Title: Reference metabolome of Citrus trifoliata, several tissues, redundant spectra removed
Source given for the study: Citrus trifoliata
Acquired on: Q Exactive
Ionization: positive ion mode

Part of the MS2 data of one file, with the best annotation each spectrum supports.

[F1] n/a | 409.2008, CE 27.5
(67.0551,35) [C5H7+] (91.0547,22) [C7H7+] (95.0133,70) [C5H3O2+] (95.0497,67) [C6H7O+] (105.0703,51) [C8H9+] (131.0857,21) [C10H11+] (133.0650,26) [C9H9O+] (161.0599,81) [C10H9O2+] (391.1906,29) [C25H27O4+ (loss of H2O)] (409.2012,100) [precursor]
-> Composition C25H29O5+; not identified further. Estimated probability 1.00.

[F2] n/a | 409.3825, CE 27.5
(67.0550,34) [C5H7+] (69.0707,54) [C5H9+] (81.0705,93) [C6H9+] (95.0860,100) [C7H11+] (107.0860,41) [C8H11+] (109.1015,51) [C8H13+] (121.1014,34) [C9H13+] (123.1170,32) [C9H15+] (137.1325,30) [C10H17+] (409.3828,93) [precursor]
-> Composition C30H49+; not identified further. Estimated probability 1.00.

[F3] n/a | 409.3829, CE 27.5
(69.0707,52) [C5H9+] (81.0706,87) [C6H9+] (93.0705,33) [C7H9+] (95.0861,81) [C7H11+] (107.0859,39) [C8H11+] (109.1016,54) [C8H13+] (121.1015,40) [C9H13+] (123.1171,30) [C9H15+] (135.1168,30) [C10H15+] (409.3833,100) [precursor]
-> Composition C30H49+; not identified further. Estimated probability 1.00.

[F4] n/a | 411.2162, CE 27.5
(95.0133,26) [C5H3O2+] (105.0339,25) [C7H5O+] (105.0703,44) [C8H9+] (133.0649,31) [C9H9O+] (143.0856,20) [C11H11+] (161.0598,100) [C10H9O2+] (162.0914,30) (353.1748,24) [C22H25O4+ (loss of C3H6O)] (393.2054,26) [C25H29O4+ (loss of H2O)] (411.2159,34) [precursor]
-> Composition C25H31O5+; not identified further. Estimated probability 0.99.

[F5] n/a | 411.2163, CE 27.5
(79.0549,14) [C6H7+] (95.0133,27) [C5H3O2+] (105.0703,45) [C8H9+] (119.0857,14) [C9H11+] (133.0649,33) [C9H9O+] (143.0856,18) [C11H11+] (161.0598,100) [C10H9O2+] (353.1747,25) [C22H25O4+ (loss of C3H6O)] (393.2059,30) [C25H29O4+ (loss of H2O)] (411.2175,32) [precursor]
-> Composition C25H31O5+; not identified further. Estimated probability 0.99.

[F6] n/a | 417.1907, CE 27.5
(81.0342,22) [C5H5O+] (127.0391,17) [C6H7O3+] (133.0285,46) [C8H5O2+] (135.0441,22) [C8H7O2+] (151.0390,39) [C8H7O3+] (167.0704,63) [C9H11O3+] (181.0495,28) [C9H9O4+] (255.1379,100) [C17H19O2+ (loss of C6H10O5)] (273.1483,39) [C17H21O3+ (loss of C6H8O4)] (399.1803,15) [C23H27O6+ (loss of H2O)]
-> Composition C23H29O7+; not identified further. Estimated probability 0.99.

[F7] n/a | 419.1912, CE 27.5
(69.0343,32) [C4H5O+] (81.0342,27) [C5H5O+] (81.0708,17) [C6H9+] (85.0291,47) [C4H5O2+] (95.0861,33) [C7H11+] (97.0289,18) [C5H5O2+] (99.0808,21) [C6H11O+] (109.0288,27) [C6H5O2+] (127.0392,33) [C6H7O3+] (153.1275,100) [C10H17O+]
-> Composition C19H31O10+; not identified further. Estimated probability 0.98.

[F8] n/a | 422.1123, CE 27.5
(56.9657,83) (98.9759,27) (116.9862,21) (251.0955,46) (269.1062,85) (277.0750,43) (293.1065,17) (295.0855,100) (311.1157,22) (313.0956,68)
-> No annotation.

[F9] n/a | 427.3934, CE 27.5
(69.0707,45) [C5H9+] (81.0706,92) [C6H9+] (93.0704,36) [C7H9+] (95.0861,100) [C7H11+] (107.0859,55) [C8H11+] (109.1015,66) [C8H13+] (121.1014,47) [C9H13+] (123.1171,44) [C9H15+] (135.1167,34) [C10H15+] (427.3944,67) [precursor]
-> C30H51O+; most likely C30H50O as [M+H]+. No structure assigned. Likely class: Prenol lipids. Estimated probability 0.94.
Candidates for C30H50O [M+H]+, with the chance of each: Friedelin, CC1C(=O)CCC2C1(C)CCC1C2(C)CCC2(C)C3CC(C)(C)CCC3(C)CCC12C: 48% | Germanicol, CC1(C)C=C2C3CCC4C5(C)CCC(O)C(C)(C)C5CCC4(C)C3(C)CCC2(C)CC1: 8% | CC1C(=O)CCC2C1(C)CCC1(C)C3(C)CCC4(C)CCC(C)(C)CC4C3CCC21C: 5% | CC1CC(C)(C)CC2C1CCC1(C)C3CCC4(C)C(C)C(=O)CCC4C3(C)CCC21C: 3% | not listed: 36%

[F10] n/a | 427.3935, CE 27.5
(67.0551,32) [C5H7+] (69.0707,56) [C5H9+] (81.0706,95) [C6H9+] (93.0704,34) [C7H9+] (95.0861,100) [C7H11+] (107.0860,43) [C8H11+] (109.1016,73) [C8H13+] (121.1014,37) [C9H13+] (123.1170,44) [C9H15+] (427.3937,78) [precursor]
-> C30H51O+; most likely C30H50O as [M+H]+. No structure assigned. Likely class: Prenol lipids. Estimated probability 0.94.
Candidates for C30H50O [M+H]+, with the chance of each: Friedelin, CC1C(=O)CCC2C1(C)CCC1C2(C)CCC2(C)C3CC(C)(C)CCC3(C)CCC12C: 48% | Germanicol, CC1(C)C=C2C3CCC4C5(C)CCC(O)C(C)(C)C5CCC4(C)C3(C)CCC2(C)CC1: 8% | CC1C(=O)CCC2C1(C)CCC1(C)C3(C)CCC4(C)CCC(C)(C)CC4C3CCC21C: 5% | CC1CC(C)(C)CC2C1CCC1(C)C3CCC4(C)C(C)C(=O)CCC4C3(C)CCC21C: 3% | not listed: 36%

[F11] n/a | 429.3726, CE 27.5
(57.0707,16) [C4H9+] (71.0863,11) [C5H11+] (137.0961,10) [C9H13O+] (149.0961,14) [C10H13O+] (163.1118,20) [C11H15O+] (165.0911,100) [C10H13O2+] (177.0912,10) [C11H13O2+] (191.1067,10) [C12H15O2+] (205.1222,9) [C13H17O2+] (429.3725,38) [precursor]
-> Composition C29H49O2+; not identified further. Likely class: Prenol lipids. Estimated probability 0.99.
Candidates, with the chance of each: Cc1c(C)c2c(c(C)c1O)C=CC(C)(CCCC(C)CCCC(C)CCCC(C)C)O2 as [M+H]+: 12% | Tocopherylquinone, CC1=C(C)C(=O)C(CCC(C)(O)CCCC(C)CCCC(C)CCCC(C)C)=C(C)C1=O as [M+H-H2O]+: 9% | Cc1c(C)c2c(c(C)c1O)CCC(C)(CCCC(C)CCCC(C)CCCC(C)(C)O)O2 as [M+H-H2O]+: 4% | 13-hydroxy-alpha-tocopherol, Cc1c(C)c2c(c(C)c1O)CCC(C)(CCCC(C)CCCC(C)CCCC(C)CO)O2 as [M+H-H2O]+: 3% | not listed: 72%

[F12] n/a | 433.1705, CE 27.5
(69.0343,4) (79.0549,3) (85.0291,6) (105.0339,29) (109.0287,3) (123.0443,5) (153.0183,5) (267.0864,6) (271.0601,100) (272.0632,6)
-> No annotation.

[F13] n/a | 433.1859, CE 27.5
(81.0342,36) [C5H5O+] (95.0861,56) [C7H11+] (109.1016,31) [C8H13+] (133.0286,32) [C8H5O2+] (135.0442,100) [C8H7O2+] (151.0390,28) [C8H7O3+] (243.1382,42) [C16H19O2+ (loss of C7H10O6)] (271.0602,57) [C15H11O5+ (loss of C8H18O3)] (271.1328,49) [C17H19O3+ (loss of C6H10O5)] (415.1753,41) [C23H27O7+ (loss of H2O)]
-> Composition C23H29O8+; not identified further. Estimated probability 0.98.

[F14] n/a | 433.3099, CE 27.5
(93.0704,17) [C7H9+] (95.0496,42) [C6H7O+] (95.0860,22) [C7H11+] (105.0703,20) [C8H9+] (107.0858,20) [C8H11+] (109.1015,21) [C8H13+] (119.0858,26) [C9H11+] (133.1013,17) [C10H13+] (145.1013,18) [C11H13+] (433.3102,100) [precursor]
-> Composition C30H41O2+; not identified further. Estimated probability 0.99.

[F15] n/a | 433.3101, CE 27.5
(81.0706,19) [C6H9+] (95.0497,42) [C6H7O+] (95.0861,27) [C7H11+] (105.0703,21) [C8H9+] (107.0860,20) [C8H11+] (109.1016,22) [C8H13+] (119.0858,24) [C9H11+] (133.1013,22) [C10H13+] (145.1012,22) [C11H13+] (433.3105,100) [precursor]
-> Composition C30H41O2+; not identified further. Estimated probability 0.99.

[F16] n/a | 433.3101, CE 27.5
(93.0704,20) [C7H9+] (95.0497,53) [C6H7O+] (95.0860,27) [C7H11+] (105.0703,21) [C8H9+] (107.0860,22) [C8H11+] (109.1015,23) [C8H13+] (119.0859,27) [C9H11+] (133.1013,21) [C10H13+] (145.1012,22) [C11H13+] (433.3103,100) [precursor]
-> Composition C30H41O2+; not identified further. Estimated probability 0.99.

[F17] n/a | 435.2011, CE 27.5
(69.0343,15) [C4H5O+] (81.0705,14) [C6H9+] (85.0291,29) [C4H5O2+] (97.0290,12) [C5H5O2+] (109.1016,24) [C8H13+] (123.1171,22) [C9H15+] (151.0390,100) [C8H7O3+] (217.0858,10) [C13H13O3+] (255.1381,12) [C17H19O2+ (loss of C6H12O6)] (273.1486,33) [C17H21O3+ (loss of C6H10O5)]
-> Composition C23H31O8+; not identified further. Estimated probability 0.97.

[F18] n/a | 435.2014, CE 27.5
(81.0342,19) [C5H5O+] (81.0706,15) [C6H9+] (107.0495,15) [C7H7O+] (133.0285,52) [C8H5O2+] (135.0441,27) [C8H7O2+] (151.0391,48) [C8H7O3+] (171.0802,15) [C12H11O+] (181.0494,15) [C9H9O4+] (255.1381,100) [C17H19O2+ (loss of C6H12O6)] (273.1485,54) [C17H21O3+ (loss of C6H10O5)]
-> Composition C23H31O8+; not identified further. Estimated probability 0.97.

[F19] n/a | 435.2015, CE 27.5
(133.0285,40) [C8H5O2+] (135.0441,19) [C8H7O2+] (151.0390,16) [C8H7O3+] (177.0910,11) [C11H13O2+] (203.1066,13) [C13H15O2+] (255.1379,15) [C17H19O2+ (loss of C6H12O6)] (272.0915,14) (273.0987,29) (273.1483,100) [C17H21O3+ (loss of C6H10O5)] (291.1589,21) [C17H23O4+ (loss of C6H8O4)]
-> Composition C23H31O8+; not identified further. Estimated probability 0.97.

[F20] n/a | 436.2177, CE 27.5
(81.0342,35) [C5H5O+] (85.0290,70) [C4H5O2+] (87.0083,34) [C3H3O3+] (93.0704,87) [C7H9+] (105.0186,40) [C3H5O4+] (107.0859,100) [C8H11+] (109.0287,40) [C6H5O2+] (127.0392,48) [C6H7O3+] (135.1169,61) [C10H15+] (274.0709,93)
-> C19H34NO10+; most likely C19H30O10 as [M+NH4]+. No structure assigned. Likely class: Prenol lipids. Estimated probability 0.98.
Candidates for C19H30O10 [M+NH4]+, with the chance of each: CC(C)C1=CC(OC2OC(COC(=O)CC(=O)O)C(O)C(O)C2O)C(C)(O)CC1: 9% | CC(C)C1=C(OC2OC(COC(=O)CC(=O)O)C(O)C(O)C2O)CC(C)(O)CC1: 6% | not listed: 85%

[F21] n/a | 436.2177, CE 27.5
(85.0292,83) [C4H5O2+] (87.0083,29) [C3H3O3+] (93.0705,84) [C7H9+] (107.0860,100) [C8H11+] (109.0288,39) [C6H5O2+] (127.0395,63) [C6H7O3+] (135.1171,69) [C10H15+] (145.0499,29) [C6H9O4+] (272.0639,31) (274.0706,41)
-> Composition C19H34NO10+; not identified further. Estimated probability 1.00.

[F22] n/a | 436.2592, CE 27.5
(55.0551,19) [C4H7+] (83.0498,23) [C5H7O+] (105.0339,100) [C7H5O+] (134.0602,6) [C8H8NO+] (161.1074,18) [C10H13N2+] (162.0914,87) [C10H12NO+] (175.1233,6) [C11H15N2+] (176.1071,7) [C11H14NO+] (233.1648,52) [C14H21N2O+] (336.2069,63) [C21H26N3O+ (loss of C5H8O2)]
-> C26H34N3O3+; most likely C26H33N3O3 as [M+H]+. No structure assigned. Likely class: Benzene and substituted derivatives. Estimated probability 0.94.

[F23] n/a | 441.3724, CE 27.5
(67.0550,4) [C5H7+] (69.0707,4) [C5H9+] (81.0706,6) [C6H9+] (93.0704,5) [C7H9+] (95.0861,12) [C7H11+] (107.0860,4) [C8H11+] (109.1015,19) [C8H13+] (121.1014,17) [C9H13+] (123.1170,4) [C9H15+] (441.3727,100) [precursor]
-> Composition C30H49O2+; not identified further. Likely class: Prenol lipids. Estimated probability 1.00.
Candidates for C30H48O2 [M+H]+, with the chance of each: allobetulone, CC1(C)CCC23CCC4(C)C(CCC5C6(C)CCC(=O)C(C)(C)C6CCC54C)C2C1OC3: 8% | Betulinaldehyde, C=C(C)C1CCC2(C=O)CCC3(C)C(CCC4C5(C)CCC(O)C(C)(C)C5CCC43C)C12: 4% | CC1(C)CCC23CCC4(C)C(CCC5C6(C)C(=O)CCC(C)(C)C6CCC54C)C2C1OC3: 4% | C=C(C=O)C1CCC2(C)CCC3(C)C(CCC4C5(C)CCC(O)C(C)(C)C5CCC43C)C12: 3% | not listed: 81%

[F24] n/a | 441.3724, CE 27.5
(81.0706,17) [C6H9+] (95.0861,30) [C7H11+] (107.0859,20) [C8H11+] (109.1016,18) [C8H13+] (121.1015,17) [C9H13+] (135.1169,17) [C10H15+] (149.0963,25) [C10H13O+] (235.1695,20) [C15H23O2+] (287.2368,16) [C20H31O+ (loss of C10H18O)] (441.3730,100) [precursor]
-> C30H49O2+; most likely C30H48O2 as [M+H]+. No structure assigned. Likely class: Prenol lipids. Estimated probability 0.81.
Candidates for C30H48O2 [M+H]+, with the chance of each: allobetulone, CC1(C)CCC23CCC4(C)C(CCC5C6(C)CCC(=O)C(C)(C)C6CCC54C)C2C1OC3: 8% | Canophyllal, CC1C(=O)CCC2C1(C)CCC1C2(C)CCC2(C)C3CC(C)(C)CCC3(C=O)CCC12C: 6% | not listed: 86%

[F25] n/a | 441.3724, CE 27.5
(81.0706,53) [C6H9+] (95.0860,100) [C7H11+] (107.0859,75) [C8H11+] (109.1015,83) [C8H13+] (119.0858,52) [C9H11+] (121.1014,79) [C9H13+] (123.1171,39) [C9H15+] (135.0806,31) [C9H11O+] (205.1949,34) [C15H25+] (441.3727,71) [precursor]
-> Composition C30H49O2+; not identified further. Likely class: Prenol lipids. Estimated probability 1.00.

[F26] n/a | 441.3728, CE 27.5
(81.0705,27) [C6H9+] (95.0861,64) [C7H11+] (107.0859,25) [C8H11+] (109.1017,41) [C8H13+] (119.0857,26) [C9H11+] (121.1014,36) [C9H13+] (123.1170,28) [C9H15+] (405.3517,41) [C30H45+ (loss of 2 H2O)] (423.3628,37) [C30H47O+ (loss of H2O)] (441.3731,100) [precursor]
-> Composition C30H49O2+; not identified further. Estimated probability 1.00.

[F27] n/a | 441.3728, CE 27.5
(81.0705,46) [C6H9+] (93.0704,37) [C7H9+] (95.0861,100) [C7H11+] (107.0860,54) [C8H11+] (109.1016,77) [C8H13+] (121.1015,75) [C9H13+] (123.1170,39) [C9H15+] (149.0963,49) [C10H13O+] (423.3624,44) [C30H47O+ (loss of H2O)] (441.3733,97) [precursor]
-> Composition C30H49O2+; not identified further. Likely class: Prenol lipids. Estimated probability 1.00.
Candidates for C30H48O2 [M+H]+, with the chance of each: allobetulone, CC1(C)CCC23CCC4(C)C(CCC5C6(C)CCC(=O)C(C)(C)C6CCC54C)C2C1OC3: 8% | Betulinaldehyde, C=C(C)C1CCC2(C=O)CCC3(C)C(CCC4C5(C)CCC(O)C(C)(C)C5CCC43C)C12: 4% | CC1(C)CCC23CCC4(C)C(CCC5C6(C)C(=O)CCC(C)(C)C6CCC54C)C2C1OC3: 4% | C=C(C=O)C1CCC2(C)CCC3(C)C(CCC4C5(C)CCC(O)C(C)(C)C5CCC43C)C12: 3% | not listed: 81%

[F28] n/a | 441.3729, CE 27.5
(81.0706,77) [C6H9+] (93.0704,59) [C7H9+] (95.0861,100) [C7H11+] (107.0859,79) [C8H11+] (109.1015,82) [C8H13+] (119.0858,50) [C9H11+] (121.1014,68) [C9H13+] (123.1171,47) [C9H15+] (135.1169,52) [C10H15+] (441.3757,99) [precursor]
-> Composition C30H49O2+; not identified further. Likely class: Prenol lipids. Estimated probability 1.00.

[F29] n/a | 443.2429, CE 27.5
(67.0550,74) [C5H7+] (81.0705,78) [C6H9+] (91.0548,99) [C7H7+] (105.0703,86) [C8H9+] (129.0701,86) [C10H9+] (131.0856,86) [C10H11+] (143.0855,75) [C11H11+] (155.0856,67) [C12H11+] (341.1747,100) [C21H25O4+ (loss of C5H10O2)] (351.2319,75) [C24H31O2+ (loss of C2H4O4)]
-> Composition C26H35O6+; not identified further. Estimated probability 1.00.
Candidates for C26H34O6 [M+H]+, with the chance of each: Cinobufagin, CC(=O)OC1C(c2ccc(=O)oc2)C2(C)CCC3C(CCC4CC(O)CCC43C)C23OC13: 14% | not listed: 86%

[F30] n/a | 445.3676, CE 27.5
(69.0707,71) [C5H9+] (81.0706,94) [C6H9+] (93.0704,61) [C7H9+] (95.0861,100) [C7H11+] (105.0704,59) [C8H9+] (107.0860,75) [C8H11+] (109.1017,53) [C8H13+] (119.0858,52) [C9H11+] (133.1012,52) [C10H13+] (445.3676,50) [precursor]
-> Composition C29H49O3+; not identified further. Estimated probability 1.00.

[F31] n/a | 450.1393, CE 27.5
(230.0448,5) [C12H8NO4+] (258.0397,19) [C13H8NO5+ (loss of C8H16O5)] (273.0630,85) [C14H11NO5+•] (288.0864,100) [C15H14NO5+ (loss of C6H10O5)] (289.0899,2) (450.1394,28) [precursor]
-> Composition C21H24NO10+; not identified further. Estimated probability 0.97.

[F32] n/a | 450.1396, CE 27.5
(230.0450,3) (245.0684,4) (273.0630,92) [C14H11NO5+•] (288.0865,100) [C15H14NO5+ (loss of C6H10O5)] (289.0897,2)
-> C21H24NO10+; most likely C21H23NO10 as [M+H]+. No structure assigned. Estimated probability 0.93.

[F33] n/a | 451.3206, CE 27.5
(81.0706,33) [C6H9+] (95.0860,45) [C7H11+] (105.0703,44) [C8H9+] (107.0859,37) [C8H11+] (119.0858,49) [C9H11+] (121.1014,31) [C9H13+] (133.1013,38) [C10H13+] (145.1013,36) [C11H13+] (433.3100,32) [C30H41O2+ (loss of H2O)] (451.3207,100) [precursor]
-> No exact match. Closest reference: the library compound, CC1(C(=O)O)CCC2(C)CCC3(C)C(=C2C1)CC(=O)C1C2(C)CCC(=O)C(C)(C)C2CCC13C ([M+H]+ 469.3312), shifted by -18.0106 (-H2O). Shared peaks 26, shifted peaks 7. Ion formula C30H43O3+. Suggests water lost: an anhydro form, or an in-source dehydration ion of the same compound. The formula is firmer than the structure.

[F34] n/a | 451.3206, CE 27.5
(93.0704,34) [C7H9+] (95.0861,40) [C7H11+] (105.0703,40) [C8H9+] (107.0860,36) [C8H11+] (109.1016,37) [C8H13+] (119.0859,41) [C9H11+] (133.1013,32) [C10H13+] (145.1012,35) [C11H13+] (433.3106,35) [C30H41O2+ (loss of H2O)] (451.3209,100) [precursor]
-> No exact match. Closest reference: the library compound, CC1(C(=O)O)CCC2(C)CCC3(C)C(=C2C1)CC(=O)C1C2(C)CCC(=O)C(C)(C)C2CCC13C ([M+H]+ 469.3312), shifted by -18.0106 (-H2O). (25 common, 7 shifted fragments) That gives C30H43O3+. The link is tentative.

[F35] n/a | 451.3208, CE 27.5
(81.0706,35) [C6H9+] (93.0705,33) [C7H9+] (95.0861,39) [C7H11+] (105.0704,34) [C8H9+] (107.0859,37) [C8H11+] (109.1016,31) [C8H13+] (119.0858,42) [C9H11+] (133.1014,32) [C10H13+] (433.3108,38) [C30H41O2+ (loss of H2O)] (451.3210,100) [precursor]
-> Level 3: related to the [M+H-H2O]+ ion of enoxolone, CC1(C(=O)O)CCC2(C)CCC3(C)C(=CC(=O)C4C5(C)CCC(O)C(C)(C)C5CCC43C)C2C1, with -H2 (-2.0157 Da). (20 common, 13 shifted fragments) Ion formula C30H43O3+. The scaffold is a hypothesis.

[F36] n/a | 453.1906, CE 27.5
(105.0340,100) [C7H5O+] (175.0391,51) [C10H7O3+] (187.0391,33) [C11H7O3+] (189.0915,13) [C12H13O2+] (226.0628,13) [C14H10O3+•] (229.0861,15) [C14H13O3+] (241.0857,35) [C15H13O3+] (243.1018,15) [C15H15O3+] (295.1327,11) [C19H19O3+ (loss of C7H10O4)] (313.1433,21) [C19H21O4+ (loss of C7H8O3)]
-> Composition C26H29O7+; not identified further. Estimated probability 0.97.

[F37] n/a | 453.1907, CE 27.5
(81.0704,15) [C6H9+] (95.0861,18) [C7H11+] (105.0340,100) [C7H5O+] (175.0391,49) [C10H7O3+] (187.0388,22) [C11H7O3+] (189.0908,16) [C12H13O2+] (241.0860,36) [C15H13O3+] (243.1021,15) [C15H15O3+] (295.1328,16) [C19H19O3+ (loss of C7H10O4)] (313.1435,24) [C19H21O4+ (loss of C7H8O3)]
-> Composition C26H29O7+; not identified further. Estimated probability 0.97.

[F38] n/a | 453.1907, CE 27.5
(67.0550,22) [C5H7+] (91.0549,23) [C7H7+] (105.0340,79) [C7H5O+] (175.0392,100) [C10H7O3+] (187.0395,41) [C11H7O3+] (229.0851,33) (241.0858,42) [C15H13O3+] (243.1013,27) [C15H15O3+] (247.0969,44) [C14H15O4+] (313.1449,30)
-> C26H29O7+; most likely C26H28O7 as [M+H]+. No structure assigned. Estimated probability 0.93.
